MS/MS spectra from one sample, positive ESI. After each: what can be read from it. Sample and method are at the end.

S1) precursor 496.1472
mz 478.3310 abund 11
mz 184.0740 abund 100 C9H12O4+•
mz 125.0003 abund 4
mz 104.1073 abund 79
mz 86.0967 abund 12
What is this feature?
Level 4: C22H26NO12+. tR 86 s.

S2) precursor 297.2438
mz 279.2327 abund 36 C18H31O2+ loss of H2O
mz 261.2223 abund 8 C18H29O+ loss of 2 H2O
mz 251.2378 abund 28 C17H31O+ loss of CH2O2
mz 243.2123 abund 5 C18H27+ loss of 3 H2O
mz 183.1388 abund 100 C11H19O2+
mz 169.1595 abund 20 C11H21O+
mz 153.1279 abund 29 C10H17O+
mz 141.1281 abund 5 C9H17O+
mz 135.1172 abund 12 C10H15+
mz 123.1172 abund 4 C9H15+
mz 121.1017 abund 10 C9H13+
mz 109.1014 abund 10 C8H13+
mz 104.1070 abund 8
mz 95.0858 abund 22 C7H11+
mz 93.0703 abund 10 C7H9+
mz 83.0857 abund 9 C6H11+
mz 81.0702 abund 18 C6H9+
mz 71.0857 abund 8 C5H11+
Which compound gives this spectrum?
The ion is C18H33O3+. tR 90 s.

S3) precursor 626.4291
mz 594.6844 abund 5
mz 579.3851 abund 6
mz 433.3682 abund 19 C28H49O3+
mz 415.3597 abund 99 C28H47O2+
mz 295.3008 abund 10 C20H39O+
mz 205.1229 abund 34 C13H17O2+
mz 191.1074 abund 36 C12H15O2+
mz 177.0914 abund 24 C11H13O2+
mz 151.0759 abund 100 C9H11O2+
mz 141.0188 abund 8 C6H5O4+
mz 135.0812 abund 6 C9H11O+
mz 95.0859 abund 6 C7H11+
mz 82.9044 abund 6
mz 81.0698 abund 5 C6H9+
Annotation?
C34H60NO9+; most likely C34H56O9 as [M+NH4]+. No structure assigned. Likely class: Prenol lipids. tR 146 s.

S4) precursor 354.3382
mz 354.3375 abund 38 C22H44NO2+ (precursor)
mz 336.3264 abund 21 C22H42NO+ loss of H2O
mz 319.3003 abund 89 C22H39O+ loss of H2O + NH3
mz 301.2889 abund 45
mz 212.2014 abund 14 C13H26NO+
mz 175.1487 abund 16 C13H19+
mz 149.1330 abund 17 C11H17+
mz 147.1177 abund 18 C11H15+
mz 135.1177 abund 22 C10H15+
mz 125.1325 abund 14 C9H17+
mz 121.1015 abund 19 C9H13+
mz 111.1173 abund 60 C8H15+
mz 109.1018 abund 47 C8H13+
mz 97.1017 abund 95 C7H13+
mz 95.0859 abund 74 C7H11+
mz 83.0860 abund 100 C6H11+
mz 81.0702 abund 55 C6H9+
mz 71.0861 abund 40 C5H11+
What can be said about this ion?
The ion is C22H44NO2+. tR 160 s.

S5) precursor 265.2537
mz 265.2537 abund 100 C18H33O+ (precursor)
mz 247.2431 abund 38 C18H31+ loss of H2O
mz 163.1489 abund 6 C12H19+
mz 149.1331 abund 17 C11H17+
mz 135.1173 abund 36 C10H15+
mz 123.1173 abund 11 C9H15+
mz 121.1016 abund 43 C9H13+
mz 111.1173 abund 13 C8H15+
mz 111.0809 abund 8 C7H11O+
mz 109.1016 abund 21 C8H13+
mz 107.0860 abund 14 C8H11+
mz 97.1016 abund 28 C7H13+
mz 97.0652 abund 11 C6H9O+
mz 95.0859 abund 36 C7H11+
mz 93.0703 abund 14 C7H9+
mz 83.0858 abund 34 C6H11+
mz 81.0702 abund 31 C6H9+
mz 79.0545 abund 8 C6H7+
What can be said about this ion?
The ion is C18H33O+. tR 171 s.

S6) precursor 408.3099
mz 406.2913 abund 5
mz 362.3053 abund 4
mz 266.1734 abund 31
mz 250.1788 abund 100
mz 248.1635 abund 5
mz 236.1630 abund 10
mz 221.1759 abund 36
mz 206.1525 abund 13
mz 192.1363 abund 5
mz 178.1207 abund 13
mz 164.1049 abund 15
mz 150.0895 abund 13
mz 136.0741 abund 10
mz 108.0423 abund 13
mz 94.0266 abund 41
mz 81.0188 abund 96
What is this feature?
No confident match or formula. tR 177 s.

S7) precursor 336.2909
mz 336.2913 abund 84 C21H38NO2+ (precursor)
mz 306.2802 abund 100 C20H36NO+ loss of CH2O
mz 250.2532 abund 9 C17H32N+ loss of C4H6O2
mz 238.2531 abund 6 C16H32N+ loss of C5H6O2
mz 220.1317 abund 7
mz 206.1159 abund 5
mz 196.9770 abund 5
Annotation?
The ion is C21H38NO2+. tR 197 s.

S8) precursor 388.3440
mz 322.9060 abund 4
mz 304.1677 abund 6
mz 262.9222 abund 6
mz 259.1912 abund 5 C14H27O4+
mz 147.0657 abund 100 C6H11O4+
mz 129.0551 abund 72 C6H9O3+
mz 111.0444 abund 33 C6H7O2+
mz 101.0602 abund 29 C5H9O2+
mz 89.0603 abund 5
mz 71.0859 abund 20 C5H11+
What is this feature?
The ion is C22H46NO4+. tR 213 s.

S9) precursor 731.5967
mz 414.3022 abund 100 C26H40NO3+
mz 339.2701 abund 21 C24H35O+
mz 321.2581 abund 10 C24H33+
mz 304.1900 abund 4
mz 215.1809 abund 9 C16H23+
mz 201.1642 abund 11 C15H21+
mz 175.1491 abund 7 C13H19+
mz 161.1334 abund 5 C12H17+
mz 158.0815 abund 9 C7H12NO3+
mz 147.1178 abund 5 C11H15+
mz 76.0396 abund 11 C2H6NO2+
What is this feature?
C44H79N2O6+; most likely C44H75NO6 as [M+NH4]+. No structure assigned. tR 266 s.
Structure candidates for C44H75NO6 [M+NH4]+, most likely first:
- CCCCCCCCC=CCCCCCCCC(=O)OC1CCC2(C)C(C1)CC(O)C1C2CCC2(C)C(C(C)CCC(=O)NCC(=O)O)CCC12 (in silico), p=0.11
- CCCCCCCCC=CCCCCCCCC(=O)OC1CCC2(C)C(CCC3C2CC(O)C2(C)C(C(C)CCC(=O)NCC(=O)O)CCC32)C1 (in silico), p=0.04
- CCCCCCC(O)CC=CCCCCCCCC(=O)OC1CC2C(CCC3CCCCC32C)C2CCC(C(C)CCC(=O)NCC(=O)O)C12C (in silico), p=0.03
- not listed, p=0.82

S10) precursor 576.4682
mz 531.4074 abund 27
mz 345.2111 abund 14
mz 273.1895 abund 4 C15H29O2S+
mz 123.0110 abund 6 C3H7O3S+
mz 111.1175 abund 5 C8H15+
mz 105.0008 abund 100 C3H5O2S+
mz 97.1012 abund 14 C7H13+
mz 85.1015 abund 14 C6H13+
mz 83.0858 abund 5 C6H11+
mz 73.0285 abund 21 C3H5O2+
mz 71.0858 abund 18 C5H11+
What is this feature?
C32H66NO5S+; most likely C32H62O5S as [M+NH4]+. No structure assigned. tR 276 s.

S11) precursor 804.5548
mz 804.5543 abund 80 C44H80NNaO8P+ (precursor)
mz 745.4804 abund 63 C41H71NaO8P+ loss of C3H9N
mz 621.4877 abund 100
mz 599.5054 abund 8 C39H67O4+
mz 489.2417 abund 5
mz 313.2754 abund 9 C19H37O3+
mz 146.9823 abund 71 C2H5NaO4P+
mz 95.0858 abund 6 C7H11+
mz 86.0967 abund 41 C5H12N+
mz 81.0702 abund 4 C6H9+
mz 71.0734 abund 5
What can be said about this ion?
The ion is C44H80NNaO8P+. tR 303 s.

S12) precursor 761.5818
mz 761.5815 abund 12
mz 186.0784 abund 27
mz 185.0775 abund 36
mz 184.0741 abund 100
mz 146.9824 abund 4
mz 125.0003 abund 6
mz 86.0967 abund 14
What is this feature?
No confident match or formula. tR 307 s.

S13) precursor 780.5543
mz 780.5546 abund 100 C42H80NNaO8P+ (precursor)
mz 721.4803 abund 63 C39H71NaO8P+ loss of C3H9N
mz 597.4876 abund 61
mz 575.5052 abund 18 C37H67O4+
mz 465.2389 abund 4 C23H39NaO6P+
mz 146.9823 abund 86 C2H5NaO4P+
mz 109.1015 abund 4 C8H13+
mz 102.1280 abund 5 C6H16N+
mz 95.0859 abund 7 C7H11+
mz 86.0967 abund 35 C5H12N+
mz 81.0702 abund 7 C6H9+
mz 71.0733 abund 4
Best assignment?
The ion is C42H80NNaO8P+. tR 310 s.

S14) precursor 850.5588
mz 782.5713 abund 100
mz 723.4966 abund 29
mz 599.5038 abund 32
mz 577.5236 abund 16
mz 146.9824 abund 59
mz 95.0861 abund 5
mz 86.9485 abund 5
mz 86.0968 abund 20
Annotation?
Unassigned. tR 340 s.

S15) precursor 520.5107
mz 520.5113 abund 11 C34H66NO2+ (precursor)
mz 282.2804 abund 13 C18H36NO+
mz 264.2697 abund 100 C18H34N+
mz 252.2695 abund 10 C17H34N+
Identity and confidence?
Cer 18:1;O2/16:0, C34H67NO3, [M+H-H2O]+; ceramide by its class-specific fragments. tR 343 s.

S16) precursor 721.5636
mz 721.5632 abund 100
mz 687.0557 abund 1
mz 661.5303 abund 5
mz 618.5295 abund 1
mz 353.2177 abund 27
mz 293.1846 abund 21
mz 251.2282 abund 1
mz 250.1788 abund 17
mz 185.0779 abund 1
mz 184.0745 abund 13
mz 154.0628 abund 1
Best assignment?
No confident match or formula. tR 358 s.

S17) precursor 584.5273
mz 549.4899 abund 100 C35H65O4+ loss of H2O + NH3
mz 397.2311 abund 4
mz 371.2335 abund 4
mz 339.2900 abund 75 C21H39O3+
mz 313.2745 abund 16 C19H37O3+
mz 311.2586 abund 9 C19H35O3+
mz 304.1813 abund 15
mz 285.2441 abund 91 C17H33O3+
mz 125.0886 abund 5
mz 123.1172 abund 8 C9H15+
mz 121.1007 abund 7 C9H13+
mz 109.1014 abund 15 C8H13+
mz 97.1017 abund 9 C7H13+
mz 95.0857 abund 16 C7H11+
mz 85.1013 abund 7 C6H13+
mz 83.0858 abund 7 C6H11+
mz 81.0701 abund 9 C6H9+
mz 71.0856 abund 9 C5H11+
What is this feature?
Head-group and chain ions give diacylglycerol: DG 14:0_18:1, C35H66O5, [M+NH4]+. tR 381 s.

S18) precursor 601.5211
mz 601.5213 abund 100 C39H69O4+ (precursor)
mz 545.4936 abund 3 C36H65O3+ loss of C3H4O
mz 265.2531 abund 5 C18H33O+
mz 263.2387 abund 5 C18H31O+
mz 149.1330 abund 4 C11H17+
mz 137.1331 abund 3 C10H17+
mz 135.1174 abund 9 C10H15+
mz 133.1013 abund 3 C10H13+
mz 123.1173 abund 8 C9H15+
mz 121.1017 abund 11 C9H13+
mz 109.1016 abund 15 C8H13+
mz 107.0859 abund 7 C8H11+
mz 97.1015 abund 8 C7H13+
mz 95.0859 abund 31 C7H11+
mz 93.0702 abund 9 C7H9+
mz 83.0858 abund 13 C6H11+
mz 81.0702 abund 30 C6H9+
mz 79.0545 abund 6 C6H7+
Best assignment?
The ion is C39H69O4+. tR 393 s.

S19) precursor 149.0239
mz 149.0239 abund 100 C8H5O3+ (precursor)
mz 121.0399 abund 5
mz 121.0288 abund 25 C7H5O2+ loss of CO
mz 111.0445 abund 1
mz 107.0496 abund 8
mz 93.0336 abund 3 C6H5O+ loss of C2O2
Identity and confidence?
The ion is C8H5O3+. May be an in-source fragment. tR 414 s.

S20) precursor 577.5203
mz 577.5214 abund 100 C37H69O4+ (precursor)
mz 265.2536 abund 7 C18H33O+
mz 247.2430 abund 3 C18H31+
mz 239.2383 abund 7 C16H31O+
mz 137.1334 abund 4 C10H17+
mz 135.1172 abund 8 C10H15+
mz 123.1171 abund 8 C9H15+
mz 121.1016 abund 9 C9H13+
mz 111.1171 abund 5 C8H15+
mz 109.1017 abund 18 C8H13+
mz 97.1016 abund 13 C7H13+
mz 95.0859 abund 31 C7H11+
mz 93.0704 abund 5 C7H9+
mz 85.1015 abund 14 C6H13+
mz 83.0858 abund 20 C6H11+
mz 81.0702 abund 25 C6H9+
mz 79.0545 abund 4 C6H7+
mz 71.0858 abund 18 C5H11+
What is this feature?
The ion is C37H69O4+. tR 420 s.

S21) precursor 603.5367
mz 603.5370 abund 100 C39H71O4+ (precursor)
mz 265.2537 abund 13 C18H33O+
mz 247.2429 abund 5 C18H31+
mz 149.1331 abund 6 C11H17+
mz 137.1330 abund 2 C10H17+
mz 135.1173 abund 13 C10H15+
mz 123.1172 abund 5 C9H15+
mz 121.1016 abund 15 C9H13+
mz 111.1172 abund 6 C8H15+
mz 109.1016 abund 14 C8H13+
mz 107.0859 abund 7 C8H11+
mz 97.1015 abund 15 C7H13+
mz 95.0859 abund 29 C7H11+
mz 93.0702 abund 10 C7H9+
mz 83.0858 abund 22 C6H11+
mz 81.0702 abund 22 C6H9+
mz 79.0545 abund 6 C6H7+
mz 71.0858 abund 3 C5H11+
Identity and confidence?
The ion is C39H71O4+. tR 423 s.

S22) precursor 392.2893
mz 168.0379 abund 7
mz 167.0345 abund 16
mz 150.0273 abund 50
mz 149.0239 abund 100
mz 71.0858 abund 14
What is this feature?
Unassigned. tR 432 s.

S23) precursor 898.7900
mz 603.5378 abund 36 C39H71O4+
mz 601.5219 abund 81 C39H69O4+
mz 599.5052 abund 100 C39H67O4+
mz 265.2534 abund 11 C18H33O+
mz 263.2384 abund 8 C18H31O+
mz 149.1331 abund 8 C11H17+
mz 135.1174 abund 17 C10H15+
mz 133.1015 abund 7 C10H13+
mz 123.1178 abund 11 C9H15+
mz 121.1017 abund 23 C9H13+
mz 109.1015 abund 25 C8H13+
mz 107.0861 abund 15 C8H11+
mz 97.1015 abund 16 C7H13+
mz 95.0859 abund 44 C7H11+
mz 93.0702 abund 21 C7H9+
mz 83.0858 abund 22 C6H11+
mz 81.0701 abund 48 C6H9+
mz 79.0544 abund 17 C6H7+
What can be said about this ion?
[M+NH4]+ of TG 54:5, C57H100O6 (rule-based lipid annotation). Sum composition; the individual chains are not resolved. tR 618 s.

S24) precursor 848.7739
mz 603.5386 abund 30 C39H71O4+
mz 577.5227 abund 24 C37H69O4+
mz 575.5058 abund 46 C37H67O4+
mz 551.5032 abund 10
mz 549.4899 abund 100 C35H65O4+
mz 265.2545 abund 8 C18H33O+
mz 135.1172 abund 10 C10H15+
mz 123.1172 abund 8 C9H15+
mz 121.1018 abund 10 C9H13+
mz 111.1173 abund 7 C8H15+
mz 109.1019 abund 14 C8H13+
mz 97.1016 abund 12 C7H13+
mz 95.0858 abund 29 C7H11+
mz 85.1017 abund 8 C6H13+
mz 83.0858 abund 16 C6H11+
mz 81.0702 abund 22 C6H9+
mz 79.0545 abund 7 C6H7+
mz 71.0858 abund 10 C5H11+
What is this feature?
[M+NH4]+ of TG 50:2, C53H98O6 (rule-based lipid annotation). tR 634 s.

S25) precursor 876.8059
mz 603.5374 abund 54 C39H71O4+
mz 577.5215 abund 100 C37H69O4+
mz 265.2538 abund 8 C18H33O+
mz 135.1174 abund 7 C10H15+
mz 123.1173 abund 4 C9H15+
mz 121.1017 abund 8 C9H13+
mz 109.1016 abund 11 C8H13+
mz 97.1016 abund 9 C7H13+
mz 95.0859 abund 18 C7H11+
mz 85.1016 abund 5 C6H13+
mz 83.0858 abund 13 C6H11+
mz 81.0702 abund 14 C6H9+
mz 71.0859 abund 6 C5H11+
What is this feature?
Lipid: TG 52:2 (C55H102O6, [M+NH4]+). tR 658 s.

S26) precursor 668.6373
mz 369.3530 abund 100 C27H45+
mz 304.1835 abund 4
mz 243.2132 abund 7
mz 233.2276 abund 5 C17H29+
mz 215.1805 abund 4 C16H23+
mz 203.1804 abund 5 C15H23+
mz 175.1491 abund 9 C13H19+
mz 161.1332 abund 22 C12H17+
mz 149.1329 abund 9 C11H17+
mz 147.1173 abund 21 C11H15+
mz 135.1174 abund 14 C10H15+
mz 133.1017 abund 5 C10H13+
mz 123.1174 abund 7 C9H15+
mz 121.1013 abund 5 C9H13+
mz 109.1016 abund 11 C8H13+
mz 95.0858 abund 11 C7H11+
mz 83.0860 abund 4 C6H11+
mz 81.0705 abund 7 C6H9+
What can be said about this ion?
CE 18:1, C45H78O2, [M+NH4]+; cholesteryl ester by its class-specific fragments. tR 659 s.

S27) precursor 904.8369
mz 605.5524 abund 100 C39H73O4+
mz 603.5368 abund 55 C39H71O4+
mz 265.2535 abund 9 C18H33O+
mz 135.1173 abund 6 C10H15+
mz 121.1015 abund 6 C9H13+
mz 109.1016 abund 10 C8H13+
mz 97.1014 abund 9 C7H13+
mz 95.0858 abund 16 C7H11+
mz 85.1015 abund 5 C6H13+
mz 83.0858 abund 11 C6H11+
mz 81.0701 abund 12 C6H9+
mz 71.0859 abund 5 C5H11+
What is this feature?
triacylglycerol; TG 54:2; C57H106O6; [M+NH4]+. tR 680 s.

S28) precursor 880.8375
mz 607.5684 abund 59 C39H75O4+
mz 579.5369 abund 100 C37H71O4+
mz 267.2697 abund 5 C18H35O+
mz 123.1173 abund 7 C9H15+
mz 109.1016 abund 11 C8H13+
mz 97.1016 abund 9 C7H13+
mz 95.0859 abund 21 C7H11+
mz 85.1014 abund 14 C6H13+
mz 83.0858 abund 10 C6H11+
mz 81.0702 abund 13 C6H9+
mz 71.0858 abund 18 C5H11+
What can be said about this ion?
triacylglycerol; TG 52:0; C55H106O6; [M+NH4]+. Only the total of carbons and double bonds is known. tR 696 s.

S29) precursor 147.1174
mz 147.1174 abund 100 C11H15+ (precursor)
mz 119.0861 abund 46 C9H11+ loss of C2H4
mz 105.0703 abund 78 C8H9+ loss of C3H6
mz 91.0547 abund 31 C7H7+ loss of C4H8
mz 81.0703 abund 4 C6H9+ loss of C5H6
mz 79.0546 abund 6 C6H7+ loss of C5H8
Annotation?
The ion is C11H15+. tR 711 s.

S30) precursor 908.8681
mz 635.5999 abund 4 C41H79O4+
mz 607.5681 abund 100 C39H75O4+
mz 267.2694 abund 4 C18H35O+
mz 123.1174 abund 4 C9H15+
mz 109.1016 abund 8 C8H13+
mz 97.1015 abund 7 C7H13+
mz 95.0858 abund 13 C7H11+
mz 85.1014 abund 11 C6H13+
mz 83.0858 abund 5 C6H11+
mz 81.0702 abund 9 C6H9+
mz 71.0858 abund 12 C5H11+
Identity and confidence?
Level 3: TG 54:0 | C57H110O6 | [M+NH4]+. tR 713 s.

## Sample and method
Acquired on: Thermo Q Exactive Plus Orbitrap
Preparation in this study: Reversed-phase (CSH) LC-MS on a Thermo Q Exactive Plus Orbitrap, positive mode.
Study design: Metabolomic profiling of samples collected from the human small intestine using a gastrointestinal tube.
Sample: run type: pooled QC
Data set: ST001794 GI tube dataset CSHpos
Tags: small intestine
